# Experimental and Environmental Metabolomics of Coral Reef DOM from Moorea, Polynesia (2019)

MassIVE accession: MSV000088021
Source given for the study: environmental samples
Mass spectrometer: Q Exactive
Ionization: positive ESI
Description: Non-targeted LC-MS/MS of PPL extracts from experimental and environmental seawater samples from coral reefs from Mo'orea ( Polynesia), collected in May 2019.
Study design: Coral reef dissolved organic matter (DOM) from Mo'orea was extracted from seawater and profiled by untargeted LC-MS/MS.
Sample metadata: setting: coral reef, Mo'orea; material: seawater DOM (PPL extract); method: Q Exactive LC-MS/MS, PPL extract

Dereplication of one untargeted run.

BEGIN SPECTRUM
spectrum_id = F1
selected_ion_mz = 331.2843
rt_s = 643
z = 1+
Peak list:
81.0701:75 "C6H9+"
83.0858:52 "C6H11+"
85.1014:40 "C6H13+"
93.0703:21 "C7H9+"
95.0856:100 "C7H11+"
97.1013:35 "C7H13+"
107.0857:32 "C8H11+"
109.1013:67 "C8H13+"
113.0599:25 "C6H9O2+"
121.1014:36 "C9H13+"
123.1167:44 "C9H15+"
133.1012:25 "C10H13+ (C9H26O4 lost)"
145.1015:24 "C11H13+ (C8H26O4 lost)"
147.1175:22 "C11H15+ (C8H24O4 lost)"
149.0606:20
191.1428:24
231.1156:23
239.2369:25 "C16H31O+ (C3H8O3 lost)"
271.1705:26
299.2018:26
313.2182:50
313.2745:96 "C19H37O3+ (H2O lost)"
END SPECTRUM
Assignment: Composition C19H39O4+; not identified further. Confidence 1.00.

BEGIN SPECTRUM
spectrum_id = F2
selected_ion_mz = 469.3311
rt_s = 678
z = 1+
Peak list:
81.0697:4
89.0599:7
95.0856:5 "C7H11+"
109.1017:4
126.1030:6
128.0707:25
148.9068:3
169.8935:3
232.2601:4
247.0437:5
256.2656:5
353.2480:11 "C24H33O2+ (C6H12O2 lost)"
383.2586:100 "C25H35O3+ (C5H10O lost)"
409.3119:6
437.3073:8
END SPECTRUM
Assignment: Composition C30H45O4+; not identified further. Confidence 0.96.

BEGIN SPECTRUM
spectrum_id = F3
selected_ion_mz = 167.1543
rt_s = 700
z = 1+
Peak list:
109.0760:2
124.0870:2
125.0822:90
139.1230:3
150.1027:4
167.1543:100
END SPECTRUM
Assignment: No confident match or formula.

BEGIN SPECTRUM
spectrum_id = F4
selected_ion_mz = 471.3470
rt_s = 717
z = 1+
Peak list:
89.0598:3
109.1015:4
149.0230:2
149.1324:2
167.1438:3
195.1386:7 "C12H19O2+"
243.1375:3
273.7953:2
297.1851:11 "C20H25O2+ (C10H22O2 lost)"
327.1959:3
353.2476:74 "C24H33O2+ (C6H14O2 lost)"
439.3209:100 "C29H43O3+ (CH4O lost)"
END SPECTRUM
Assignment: Composition C30H47O4+; not identified further. Confidence 1.00.
